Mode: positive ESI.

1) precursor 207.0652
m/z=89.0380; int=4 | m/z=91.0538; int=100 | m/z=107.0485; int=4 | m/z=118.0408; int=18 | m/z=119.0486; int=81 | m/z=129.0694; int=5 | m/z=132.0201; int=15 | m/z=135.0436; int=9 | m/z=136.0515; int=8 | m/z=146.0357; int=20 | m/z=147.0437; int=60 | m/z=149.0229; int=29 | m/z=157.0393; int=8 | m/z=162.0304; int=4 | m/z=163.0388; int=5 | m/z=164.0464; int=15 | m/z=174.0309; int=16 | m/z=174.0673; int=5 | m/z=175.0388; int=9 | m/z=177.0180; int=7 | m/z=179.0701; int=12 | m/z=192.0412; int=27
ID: Ion formula C11H11O4+; adduct and structure open. Class: Cinnamic acids and derivatives. (p = 1.00). RT 9.8 min.
Peak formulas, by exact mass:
- 89.0380 = C7H5+
- 91.0538 = C7H7+
- 107.0485 = C7H7O+
- 118.0408 = C8H6O+•
- 119.0486 = C8H7O+ (loss of C3H4O3)
- 129.0694 = C10H9+ (loss of CH2O4)
- 135.0436 = C8H7O2+ (loss of C3H4O2)
- 146.0357 = C9H6O2+•
- 147.0437 = C9H7O2+ (loss of C2H4O2)
- 149.0229 = C8H5O3+ (loss of C3H6O)
- 163.0388 = C9H7O3+ (loss of C2H4O)
- 164.0464 = C9H8O3+•
- 174.0309 = C10H6O3+•
- 175.0388 = C10H7O3+ (loss of CH4O)
- 177.0180 = C9H5O4+ (loss of C2H6)
- 179.0701 = C10H11O3+ (loss of CO)
- 192.0412 = C10H8O4+•

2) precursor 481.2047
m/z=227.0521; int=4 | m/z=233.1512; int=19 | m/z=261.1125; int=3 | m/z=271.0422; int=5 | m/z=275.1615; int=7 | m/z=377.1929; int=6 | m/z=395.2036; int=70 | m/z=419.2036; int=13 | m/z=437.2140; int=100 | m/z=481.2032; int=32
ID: C22H34NaO10+; most likely C22H34O10 as [M+Na]+. No structure assigned. (p = 0.97). RT 10.1 min.
Possible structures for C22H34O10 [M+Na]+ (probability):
- CC1=CC(=O)CC(C)(C)C1CCC(C)OC1OC(COC(=O)CC(=O)O)C(O)C(O)C1O (0.35)
- none of these (0.65)
Peak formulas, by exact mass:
- 233.1512 = C13H22NaO2+
- 271.0422 = C9H12NaO8+
- 275.1615 = C15H24NaO3+
- 377.1929 = C19H30NaO6+
- 395.2036 = C19H32NaO7+ (loss of C3H2O3)
- 419.2036 = C21H32NaO7+ (loss of CH2O3)
- 437.2140 = C21H34NaO8+ (loss of CO2)
- 481.2032 = precursor

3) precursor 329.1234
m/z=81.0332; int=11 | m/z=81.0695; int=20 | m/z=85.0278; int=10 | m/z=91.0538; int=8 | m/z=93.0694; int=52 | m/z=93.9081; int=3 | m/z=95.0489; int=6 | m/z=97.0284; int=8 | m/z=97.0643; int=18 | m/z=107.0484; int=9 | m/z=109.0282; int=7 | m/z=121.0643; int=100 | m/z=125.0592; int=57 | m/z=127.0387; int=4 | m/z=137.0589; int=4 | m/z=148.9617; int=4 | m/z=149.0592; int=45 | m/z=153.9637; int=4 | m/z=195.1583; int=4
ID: Ion formula C15H21O8+; adduct and structure open. Class: Prenol lipids. (p = 1.00). RT 10.0 min.
Possible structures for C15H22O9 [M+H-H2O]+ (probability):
- aucubin, OCC1=CC(O)C2C=COC(OC3OC(CO)C(O)C(O)C3O)C12 (0.49)
- none of these (0.51)
Peak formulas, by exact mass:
- 81.0332 = C5H5O+
- 81.0695 = C6H9+
- 85.0278 = C4H5O2+
- 91.0538 = C7H7+
- 93.0694 = C7H9+
- 95.0489 = C6H7O+
- 97.0284 = C5H5O2+
- 97.0643 = C6H9O+
- 107.0484 = C7H7O+
- 109.0282 = C6H5O2+
- 121.0643 = C8H9O+
- 125.0592 = C7H9O2+
- 127.0387 = C6H7O3+
- 149.0592 = C9H9O2+

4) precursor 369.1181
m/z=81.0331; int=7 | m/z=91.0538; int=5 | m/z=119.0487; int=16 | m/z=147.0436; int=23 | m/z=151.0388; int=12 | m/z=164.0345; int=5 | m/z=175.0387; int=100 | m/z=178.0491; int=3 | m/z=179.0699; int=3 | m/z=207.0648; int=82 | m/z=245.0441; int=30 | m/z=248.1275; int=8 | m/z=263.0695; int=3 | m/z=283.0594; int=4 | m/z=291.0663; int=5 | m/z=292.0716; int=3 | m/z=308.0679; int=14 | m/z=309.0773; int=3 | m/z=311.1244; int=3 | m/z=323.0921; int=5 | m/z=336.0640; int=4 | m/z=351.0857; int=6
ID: Ion formula C17H21O9+; adduct and structure open. (p = 0.99). RT 10.0 min.
Peak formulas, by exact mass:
- 81.0331 = C5H5O+
- 91.0538 = C7H7+
- 119.0487 = C8H7O+
- 147.0436 = C9H7O2+
- 151.0388 = C8H7O3+
- 175.0387 = C10H7O3+
- 207.0648 = C11H11O4+

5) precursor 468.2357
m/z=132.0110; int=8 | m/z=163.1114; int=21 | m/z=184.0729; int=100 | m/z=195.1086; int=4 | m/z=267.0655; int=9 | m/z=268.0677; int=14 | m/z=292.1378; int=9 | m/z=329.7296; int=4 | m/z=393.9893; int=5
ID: No confident match or formula. RT 9.8 min.

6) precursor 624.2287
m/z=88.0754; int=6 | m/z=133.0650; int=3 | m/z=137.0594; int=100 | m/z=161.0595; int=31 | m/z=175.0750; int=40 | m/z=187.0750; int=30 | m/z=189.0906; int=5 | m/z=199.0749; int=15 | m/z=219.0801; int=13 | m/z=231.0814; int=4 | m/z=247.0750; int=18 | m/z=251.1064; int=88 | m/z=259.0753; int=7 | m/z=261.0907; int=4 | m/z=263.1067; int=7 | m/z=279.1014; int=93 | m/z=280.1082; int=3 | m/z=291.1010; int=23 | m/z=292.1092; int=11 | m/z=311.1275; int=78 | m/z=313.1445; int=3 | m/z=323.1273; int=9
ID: C29H38NO14+; most likely C29H34O14 as [M+NH4]+. No structure assigned. (p = 0.91). RT 9.9 min.
Possible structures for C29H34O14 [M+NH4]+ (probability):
- COc1cc(C2Oc3c(OC)cc(C=CCOC4OC(COC(=O)CC(=O)O)C(O)C(O)C4O)cc3C2CO)ccc1O (in silico) (0.10)
- none of these (0.90)
Peak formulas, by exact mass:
- 137.0594 = C8H9O2+
- 161.0595 = C10H9O2+
- 175.0750 = C11H11O2+
- 187.0750 = C12H11O2+
- 189.0906 = C12H13O2+
- 199.0749 = C13H11O2+
- 219.0801 = C16H11O+
- 247.0750 = C17H11O2+
- 251.1064 = C17H15O2+
- 259.0753 = C18H11O2+
- 261.0907 = C18H13O2+
- 263.1067 = C18H15O2+
- 279.1014 = C18H15O3+
- 291.1010 = C19H15O3+
- 292.1092 = C19H16O3+•
- 311.1275 = C19H19O4+
- 323.1273 = C20H19O4+

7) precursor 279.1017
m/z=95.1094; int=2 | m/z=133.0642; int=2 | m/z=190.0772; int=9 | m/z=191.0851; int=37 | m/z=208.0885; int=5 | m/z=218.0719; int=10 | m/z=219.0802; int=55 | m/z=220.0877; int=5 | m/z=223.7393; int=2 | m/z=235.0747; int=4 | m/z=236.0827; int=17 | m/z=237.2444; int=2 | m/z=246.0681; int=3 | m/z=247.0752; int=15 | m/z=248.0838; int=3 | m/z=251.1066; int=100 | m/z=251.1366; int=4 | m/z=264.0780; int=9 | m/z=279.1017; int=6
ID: Ion formula C18H15O3+; adduct and structure open. (p = 1.00). RT 9.9 min.
Peak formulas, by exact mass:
- 191.0851 = C15H11+ (loss of C3H4O3)
- 219.0802 = C16H11O+ (loss of C2H4O2)
- 236.0827 = C16H12O2+•
- 247.0752 = C17H11O2+ (loss of CH4O)
- 251.1066 = C17H15O2+ (loss of CO)
- 279.1017 = precursor

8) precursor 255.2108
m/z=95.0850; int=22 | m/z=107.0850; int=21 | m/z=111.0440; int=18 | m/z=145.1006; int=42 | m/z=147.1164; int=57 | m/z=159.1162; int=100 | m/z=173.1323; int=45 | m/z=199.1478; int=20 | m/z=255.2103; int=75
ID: Ion formula C19H27+; adduct and structure open. Class: Steroids and steroid derivatives. (p = 1.00). RT 10.0 min.
Peak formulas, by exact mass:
- 95.0850 = C7H11+
- 107.0850 = C8H11+
- 145.1006 = C11H13+
- 147.1164 = C11H15+
- 159.1162 = C12H15+ (loss of C7H12)
- 173.1323 = C13H17+ (loss of C6H10)
- 199.1478 = C15H19+ (loss of C4H8)
- 255.2103 = precursor

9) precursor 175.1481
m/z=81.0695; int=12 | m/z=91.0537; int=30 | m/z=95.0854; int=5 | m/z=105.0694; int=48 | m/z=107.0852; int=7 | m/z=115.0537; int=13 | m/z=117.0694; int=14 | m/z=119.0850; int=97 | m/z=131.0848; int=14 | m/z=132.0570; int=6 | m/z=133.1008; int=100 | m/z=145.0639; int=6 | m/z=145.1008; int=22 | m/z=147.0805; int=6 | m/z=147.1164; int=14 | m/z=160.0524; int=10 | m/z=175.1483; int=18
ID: Ion formula C13H19+; adduct and structure open. (p = 1.00). RT 10.3 min.
Peak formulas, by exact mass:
- 81.0695 = C6H9+ (loss of C7H10)
- 91.0537 = C7H7+ (loss of C6H12)
- 95.0854 = C7H11+ (loss of C6H8)
- 105.0694 = C8H9+ (loss of C5H10)
- 107.0852 = C8H11+ (loss of C5H8)
- 117.0694 = C9H9+ (loss of C4H10)
- 119.0850 = C9H11+ (loss of C4H8)
- 131.0848 = C10H11+ (loss of C3H8)
- 133.1008 = C10H13+ (loss of C3H6)
- 145.1008 = C11H13+ (loss of C2H6)
- 147.1164 = C11H15+ (loss of C2H4)
- 175.1483 = precursor

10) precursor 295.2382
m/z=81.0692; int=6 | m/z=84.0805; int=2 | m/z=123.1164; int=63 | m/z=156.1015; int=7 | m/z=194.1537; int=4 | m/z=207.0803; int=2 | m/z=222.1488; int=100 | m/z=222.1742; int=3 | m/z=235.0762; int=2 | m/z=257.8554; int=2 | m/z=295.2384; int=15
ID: C17H31N2O2+; most likely C17H30N2O2 as [M+H]+. No structure assigned. (p = 0.99). RT 10.2 min.
Possible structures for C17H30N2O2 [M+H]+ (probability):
- CC1(C)CC(N2C(=O)CC(C(C)(C)C)C2=O)CC(C)(C)N1 (0.07)
- CCC(C)C1CC(=O)N(C2CC(C)(C)NC(C)(C)C2)C1=O (0.05)
- CCCCC1CC(=O)N(C2CC(C)(C)NC(C)(C)C2)C1=O (0.04)
- CC(C)CC1CC(=O)N(C2CC(C)(C)NC(C)(C)C2)C1=O (0.03)
- none of these (0.81)
Peak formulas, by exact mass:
- 81.0692 = C6H9+
- 123.1164 = C9H15+
- 156.1015 = C8H14NO2+
- 194.1537 = C12H20NO+
- 222.1488 = C13H20NO2+ (loss of C4H11N)
- 295.2384 = precursor

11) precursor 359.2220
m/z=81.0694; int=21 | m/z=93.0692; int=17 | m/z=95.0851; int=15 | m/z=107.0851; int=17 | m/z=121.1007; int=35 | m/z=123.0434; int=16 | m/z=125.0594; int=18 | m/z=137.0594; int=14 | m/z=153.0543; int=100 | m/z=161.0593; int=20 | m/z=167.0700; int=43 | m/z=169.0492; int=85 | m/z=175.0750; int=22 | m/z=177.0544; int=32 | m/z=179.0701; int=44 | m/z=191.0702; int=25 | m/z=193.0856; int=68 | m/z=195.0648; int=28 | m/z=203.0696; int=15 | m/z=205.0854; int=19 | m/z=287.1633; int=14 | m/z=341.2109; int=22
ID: Ion formula C22H31O4+; adduct and structure open. (p = 1.00). RT 9.9 min.
Peak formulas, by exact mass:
- 81.0694 = C6H9+
- 93.0692 = C7H9+
- 95.0851 = C7H11+
- 107.0851 = C8H11+
- 121.1007 = C9H13+
- 123.0434 = C7H7O2+
- 125.0594 = C7H9O2+
- 137.0594 = C8H9O2+
- 153.0543 = C8H9O3+
- 161.0593 = C10H9O2+
- 167.0700 = C9H11O3+
- 169.0492 = C8H9O4+
- 175.0750 = C11H11O2+
- 177.0544 = C10H9O3+
- 179.0701 = C10H11O3+
- 191.0702 = C11H11O3+
- 193.0856 = C11H13O3+
- 195.0648 = C10H11O4+
- 203.0696 = C12H11O3+
- 205.0854 = C12H13O3+
- 287.1633 = C18H23O3+ (loss of C4H8O)
- 341.2109 = C22H29O3+ (loss of H2O)

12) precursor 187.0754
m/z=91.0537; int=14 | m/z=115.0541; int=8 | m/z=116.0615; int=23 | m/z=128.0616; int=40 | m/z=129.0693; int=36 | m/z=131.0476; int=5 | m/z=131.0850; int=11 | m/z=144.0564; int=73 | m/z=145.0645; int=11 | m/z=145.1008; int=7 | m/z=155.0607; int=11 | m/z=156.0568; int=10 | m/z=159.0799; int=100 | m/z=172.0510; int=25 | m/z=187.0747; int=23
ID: Ion formula C12H11O2+; adduct and structure open. (p = 1.00). RT 9.9 min.
Peak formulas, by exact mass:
- 91.0537 = C7H7+ (loss of C5H4O2)
- 115.0541 = C9H7+ (loss of C3H4O2)
- 116.0615 = C9H8+•
- 128.0616 = C10H8+•
- 129.0693 = C10H9+ (loss of C2H2O2)
- 131.0850 = C10H11+ (loss of C2O2)
- 144.0564 = C10H8O+•
- 145.0645 = C10H9O+ (loss of C2H2O)
- 156.0568 = C11H8O+•
- 159.0799 = C11H11O+ (loss of CO)
- 172.0510 = C11H8O2+•
- 187.0747 = precursor

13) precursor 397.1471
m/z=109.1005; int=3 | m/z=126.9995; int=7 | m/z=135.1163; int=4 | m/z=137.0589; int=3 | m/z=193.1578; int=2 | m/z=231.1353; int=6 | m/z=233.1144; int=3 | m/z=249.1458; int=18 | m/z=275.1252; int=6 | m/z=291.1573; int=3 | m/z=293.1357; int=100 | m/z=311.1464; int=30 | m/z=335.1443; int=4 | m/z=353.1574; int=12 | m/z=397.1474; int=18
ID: Ion formula C17H26NaO9+; adduct and structure open. Possibly formed in the source. (p = 1.00). RT 10.3 min.
Peak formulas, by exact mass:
- 126.9995 = C3H4NaO4+
- 231.1353 = C13H20NaO2+
- 249.1458 = C13H22NaO3+
- 275.1252 = C14H20NaO4+
- 293.1357 = C14H22NaO5+
- 311.1464 = C14H24NaO6+ (loss of C3H2O3)
- 335.1443 = C16H24NaO6+ (loss of CH2O3)
- 397.1474 = precursor

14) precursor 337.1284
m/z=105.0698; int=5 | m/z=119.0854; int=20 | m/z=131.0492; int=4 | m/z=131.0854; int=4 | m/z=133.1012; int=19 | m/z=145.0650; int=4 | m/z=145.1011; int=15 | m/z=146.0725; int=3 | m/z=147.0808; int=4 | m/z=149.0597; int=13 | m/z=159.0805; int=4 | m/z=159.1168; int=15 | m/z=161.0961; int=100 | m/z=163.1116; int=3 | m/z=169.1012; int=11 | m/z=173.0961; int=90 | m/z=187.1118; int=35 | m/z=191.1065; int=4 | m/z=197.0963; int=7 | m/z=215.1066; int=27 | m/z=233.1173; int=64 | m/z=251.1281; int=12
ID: C17H21O7+; most likely C17H20O7 as [M+H]+. No structure assigned. (p = 0.96). RT 10.2 min.
Peak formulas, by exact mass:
- 105.0698 = C8H9+
- 119.0854 = C9H11+
- 131.0492 = C9H7O+
- 131.0854 = C10H11+
- 133.1012 = C10H13+
- 145.1011 = C11H13+
- 147.0808 = C10H11O+
- 149.0597 = C9H9O2+
- 159.0805 = C11H11O+
- 159.1168 = C12H15+
- 161.0961 = C11H13O+
- 169.1012 = C13H13+
- 173.0961 = C12H13O+
- 187.1118 = C13H15O+
- 191.1065 = C12H15O2+
- 197.0963 = C14H13O+
- 215.1066 = C14H15O2+
- 233.1173 = C14H17O3+

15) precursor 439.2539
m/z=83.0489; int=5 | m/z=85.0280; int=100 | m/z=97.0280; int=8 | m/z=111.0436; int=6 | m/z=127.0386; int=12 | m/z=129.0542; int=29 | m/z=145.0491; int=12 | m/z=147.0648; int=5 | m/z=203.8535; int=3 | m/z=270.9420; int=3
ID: C20H39O10+; most likely C20H38O10 as [M+H]+. No structure assigned. Class: Fatty Acyls. (p = 0.97). RT 10.3 min.
Possible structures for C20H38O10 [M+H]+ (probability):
- CCCCCCCCOC1OC(CO)C(O)C(O)C1OC1OC(C)C(O)C(O)C1O (0.11)
- CCCCCCCCOC1OC(CO)C(OC2OC(C)C(O)C(O)C2O)C(O)C1O (0.04)
- CCCCCCCCOC1OC(COC2OC(C)C(O)C(O)C2O)C(O)C(O)C1O (0.04)
- CCCCCCCCOC1OC(CO)C(O)C(OC2OC(C)C(O)C(O)C2O)C1O (0.03)
- none of these (0.78)
Peak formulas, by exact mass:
- 83.0489 = C5H7O+
- 85.0280 = C4H5O2+
- 97.0280 = C5H5O2+
- 111.0436 = C6H7O2+
- 127.0386 = C6H7O3+
- 129.0542 = C6H9O3+
- 145.0491 = C6H9O4+
- 147.0648 = C6H11O4+

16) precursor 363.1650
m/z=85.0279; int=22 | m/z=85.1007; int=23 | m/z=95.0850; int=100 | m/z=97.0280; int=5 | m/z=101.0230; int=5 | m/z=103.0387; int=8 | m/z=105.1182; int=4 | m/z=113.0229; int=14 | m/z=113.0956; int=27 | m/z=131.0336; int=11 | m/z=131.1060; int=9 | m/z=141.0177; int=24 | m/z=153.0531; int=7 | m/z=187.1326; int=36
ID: Ion formula C16H27O9+; adduct and structure open. (p = 1.00). RT 10.1 min.
Peak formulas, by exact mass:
- 85.0279 = C4H5O2+
- 85.1007 = C6H13+
- 95.0850 = C7H11+
- 97.0280 = C5H5O2+
- 101.0230 = C4H5O3+
- 103.0387 = C4H7O3+
- 113.0229 = C5H5O3+
- 113.0956 = C7H13O+
- 131.0336 = C5H7O4+
- 131.1060 = C7H15O2+
- 141.0177 = C6H5O4+
- 153.0531 = C8H9O3+
- 187.1326 = C10H19O3+

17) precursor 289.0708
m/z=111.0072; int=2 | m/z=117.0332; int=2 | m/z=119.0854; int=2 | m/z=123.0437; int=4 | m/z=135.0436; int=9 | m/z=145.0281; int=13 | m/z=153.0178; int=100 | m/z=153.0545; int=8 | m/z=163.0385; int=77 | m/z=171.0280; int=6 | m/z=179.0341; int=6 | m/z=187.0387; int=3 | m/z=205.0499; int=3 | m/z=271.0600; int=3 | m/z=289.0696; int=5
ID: Level 2: Eriodictyol | C15H12O6 | [M+H]+ | O=C1CC(c2ccc(O)c(O)c2)Oc2cc(O)cc(O)c21 Could also be O=C1c2cc(O)cc(O)c2OCC1c1ccc(O)c(O)c1. Compound class: Phenylpropanoids and polyketides / Flavonoids. RT 9.9 min.
Peak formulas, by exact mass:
- 111.0072 = C5H3O3+
- 117.0332 = C8H5O+
- 123.0437 = C7H7O2+
- 135.0436 = C8H7O2+
- 145.0281 = C9H5O2+
- 153.0178 = C7H5O4+
- 163.0385 = C9H7O3+
- 171.0280 = C7H7O5+
- 179.0341 = C9H7O4+
- 187.0387 = C11H7O3+
- 271.0600 = C15H11O5+ (loss of H2O)
- 289.0696 = precursor

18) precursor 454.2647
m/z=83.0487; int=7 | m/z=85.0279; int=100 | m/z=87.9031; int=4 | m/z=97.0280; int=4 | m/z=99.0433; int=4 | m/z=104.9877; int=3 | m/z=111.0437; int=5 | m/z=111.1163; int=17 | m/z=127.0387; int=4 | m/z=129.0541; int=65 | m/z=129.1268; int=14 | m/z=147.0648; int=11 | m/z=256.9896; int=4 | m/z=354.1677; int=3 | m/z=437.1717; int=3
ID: C20H40NO10+; most likely C20H36O10 as [M+NH4]+. No structure assigned. Class: Fatty Acyls. (p = 0.99). RT 10.0 min.
Possible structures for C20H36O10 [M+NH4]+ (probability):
- C=CC(CCCCC)OC1OC(COC2OC(C)C(O)C(O)C2O)C(O)C(O)C1O (0.19)
- none of these (0.81)
Peak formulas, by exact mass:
- 83.0487 = C5H7O+
- 85.0279 = C4H5O2+
- 111.0437 = C6H7O2+
- 111.1163 = C8H15+
- 129.0541 = C6H9O3+
- 129.1268 = C8H17O+
- 147.0648 = C6H11O4+

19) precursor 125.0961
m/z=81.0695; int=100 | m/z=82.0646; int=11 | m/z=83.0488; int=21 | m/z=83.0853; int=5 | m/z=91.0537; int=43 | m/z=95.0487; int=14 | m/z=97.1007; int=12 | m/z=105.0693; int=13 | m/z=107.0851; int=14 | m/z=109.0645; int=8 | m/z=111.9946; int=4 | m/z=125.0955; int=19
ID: C8H13O+; most likely C8H12O as [M+H]+. No structure assigned. (p = 0.92). RT 10.3 min.
Possible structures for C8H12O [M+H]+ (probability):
- 3,4-dimethyl-2-methylidenecyclopentan-1-one, C=C1C(=O)CC(C)C1C (0.06)
- 4,4-dimethyl-2-methylidenecyclopentan-1-one, C=C1CC(C)(C)CC1=O (0.04)
- none of these (0.90)
Peak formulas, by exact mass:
- 81.0695 = C6H9+ (loss of C2H4O)
- 83.0488 = C5H7O+ (loss of C3H6)
- 83.0853 = C6H11+ (loss of C2H2O)
- 91.0537 = C7H7+ (loss of CH6O)
- 95.0487 = C6H7O+ (loss of C2H6)
- 97.1007 = C7H13+ (loss of CO)
- 107.0851 = C8H11+ (loss of H2O)
- 109.0645 = C7H9O+ (loss of CH4)
- 125.0955 = precursor

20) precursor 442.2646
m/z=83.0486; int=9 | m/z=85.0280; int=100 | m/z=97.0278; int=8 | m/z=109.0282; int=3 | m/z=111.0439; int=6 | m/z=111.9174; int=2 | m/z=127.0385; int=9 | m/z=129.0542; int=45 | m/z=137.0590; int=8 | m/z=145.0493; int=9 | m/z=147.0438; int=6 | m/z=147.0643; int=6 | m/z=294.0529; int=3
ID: C19H40NO10+; most likely C19H36O10 as [M+NH4]+. No structure assigned. Class: Fatty Acyls. (p = 0.99). RT 9.8 min.
Peak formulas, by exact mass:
- 83.0486 = C5H7O+
- 85.0280 = C4H5O2+
- 97.0278 = C5H5O2+
- 111.0439 = C6H7O2+
- 127.0385 = C6H7O3+
- 129.0542 = C6H9O3+
- 137.0590 = C8H9O2+
- 145.0493 = C6H9O4+
- 147.0438 = C9H7O2+
- 147.0643 = C6H11O4+

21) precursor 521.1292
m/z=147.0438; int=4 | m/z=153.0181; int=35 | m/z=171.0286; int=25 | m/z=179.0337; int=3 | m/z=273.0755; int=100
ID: Ion formula C24H25O13+; adduct and structure open. Class: Flavonoids. (p = 1.00). RT 10.3 min.
Peak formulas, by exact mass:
- 153.0181 = C7H5O4+
- 171.0286 = C7H7O5+
- 273.0755 = C15H13O5+

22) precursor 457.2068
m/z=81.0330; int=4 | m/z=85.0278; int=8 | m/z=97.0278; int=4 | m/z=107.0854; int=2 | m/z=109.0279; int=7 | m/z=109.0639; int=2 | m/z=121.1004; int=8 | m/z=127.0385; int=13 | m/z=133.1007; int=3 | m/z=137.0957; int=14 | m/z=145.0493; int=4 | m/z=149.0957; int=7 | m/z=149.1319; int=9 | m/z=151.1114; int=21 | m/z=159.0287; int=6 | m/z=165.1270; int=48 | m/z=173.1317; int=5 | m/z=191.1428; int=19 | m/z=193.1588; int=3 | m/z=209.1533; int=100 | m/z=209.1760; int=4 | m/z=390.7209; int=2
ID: Ion formula C22H33O10+; adduct and structure open. Class: Fatty Acyls. (p = 0.99). RT 9.9 min.
Peak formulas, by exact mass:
- 81.0330 = C5H5O+
- 85.0278 = C4H5O2+
- 109.0279 = C6H5O2+
- 121.1004 = C9H13+
- 127.0385 = C6H7O3+
- 137.0957 = C9H13O+
- 149.0957 = C10H13O+
- 149.1319 = C11H17+
- 151.1114 = C10H15O+
- 159.0287 = C6H7O5+
- 165.1270 = C11H17O+
- 173.1317 = C13H17+
- 191.1428 = C13H19O+
- 209.1533 = C13H21O2+

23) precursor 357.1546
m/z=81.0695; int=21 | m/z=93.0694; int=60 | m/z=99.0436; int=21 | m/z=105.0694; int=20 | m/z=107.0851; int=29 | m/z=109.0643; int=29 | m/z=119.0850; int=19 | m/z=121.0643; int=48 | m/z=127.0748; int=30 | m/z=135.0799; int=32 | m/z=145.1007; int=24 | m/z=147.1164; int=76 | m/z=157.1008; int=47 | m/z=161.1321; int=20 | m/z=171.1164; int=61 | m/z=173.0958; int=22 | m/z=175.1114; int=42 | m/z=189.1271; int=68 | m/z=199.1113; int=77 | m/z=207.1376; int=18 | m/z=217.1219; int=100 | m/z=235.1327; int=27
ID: C17H25O8+; most likely C17H24O8 as [M+H]+. No structure assigned. (p = 0.81). RT 10.3 min.
Peak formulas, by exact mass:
- 81.0695 = C6H9+
- 93.0694 = C7H9+
- 99.0436 = C5H7O2+
- 105.0694 = C8H9+
- 107.0851 = C8H11+
- 109.0643 = C7H9O+
- 119.0850 = C9H11+
- 121.0643 = C8H9O+
- 127.0748 = C7H11O2+
- 135.0799 = C9H11O+
- 145.1007 = C11H13+
- 147.1164 = C11H15+
- 157.1008 = C12H13+
- 161.1321 = C12H17+
- 171.1164 = C13H15+
- 173.0958 = C12H13O+
- 175.1114 = C12H15O+
- 189.1271 = C13H17O+
- 199.1113 = C14H15O+
- 207.1376 = C13H19O2+
- 217.1219 = C14H17O2+
- 235.1327 = C14H19O3+

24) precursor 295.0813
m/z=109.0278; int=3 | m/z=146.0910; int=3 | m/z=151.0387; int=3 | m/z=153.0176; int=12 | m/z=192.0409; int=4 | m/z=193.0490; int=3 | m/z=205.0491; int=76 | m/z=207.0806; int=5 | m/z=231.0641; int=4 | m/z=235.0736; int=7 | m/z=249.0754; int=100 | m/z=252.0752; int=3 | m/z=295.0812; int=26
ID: C14H15O7+; most likely C14H14O7 as [M+H]+. No structure assigned. Class: Benzopyrans. (p = 0.99). RT 9.9 min.
Possible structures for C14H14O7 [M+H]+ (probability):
- O=C(O)C(O)CCCc1cc(=O)c2c(O)cc(O)cc2o1 (in silico) (0.15)
- none of these (0.85)
Peak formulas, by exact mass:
- 153.0176 = C7H5O4+
- 205.0491 = C11H9O4+ (loss of C3H6O3)
- 231.0641 = C13H11O4+ (loss of CH2O2 + H2O)
- 249.0754 = C13H13O5+ (loss of CH2O2)
- 295.0812 = precursor

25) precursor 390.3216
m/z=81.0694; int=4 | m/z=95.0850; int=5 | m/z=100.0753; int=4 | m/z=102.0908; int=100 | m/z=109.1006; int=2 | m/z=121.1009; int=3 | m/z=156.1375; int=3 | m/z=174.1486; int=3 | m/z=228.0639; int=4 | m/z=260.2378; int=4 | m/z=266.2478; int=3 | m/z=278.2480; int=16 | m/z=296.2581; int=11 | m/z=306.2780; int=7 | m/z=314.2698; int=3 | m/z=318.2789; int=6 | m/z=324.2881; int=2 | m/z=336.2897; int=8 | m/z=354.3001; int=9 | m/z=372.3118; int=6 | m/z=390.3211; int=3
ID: C21H44NO5+; most likely C21H43NO5 as [M+H]+. No structure assigned. (p = 0.81). RT 10.1 min.
Peak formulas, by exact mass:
- 81.0694 = C6H9+
- 95.0850 = C7H11+
- 100.0753 = C5H10NO+
- 102.0908 = C5H12NO+
- 296.2581 = C18H34NO2+ (loss of C3H10O3)
- 306.2780 = C20H36NO+ (loss of CH8O4)
- 318.2789 = C21H36NO+ (loss of H8O4)
- 390.3211 = precursor

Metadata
Organism or sample type: Sorghum bicolor
MS platform: Orbitrap Fusion
Study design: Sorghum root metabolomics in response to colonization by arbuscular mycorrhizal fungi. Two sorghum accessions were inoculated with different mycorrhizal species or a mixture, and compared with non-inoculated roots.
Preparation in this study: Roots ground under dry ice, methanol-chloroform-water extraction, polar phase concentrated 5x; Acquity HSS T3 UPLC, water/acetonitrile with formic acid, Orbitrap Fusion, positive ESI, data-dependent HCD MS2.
Sample: method: HSS T3 reversed-phase LC, positive ESI, Orbitrap Fusion; material: root; strain: accession PI29
Title: Sorghum Root Metabolomics
Keywords: Sorghum, root, plant
Repository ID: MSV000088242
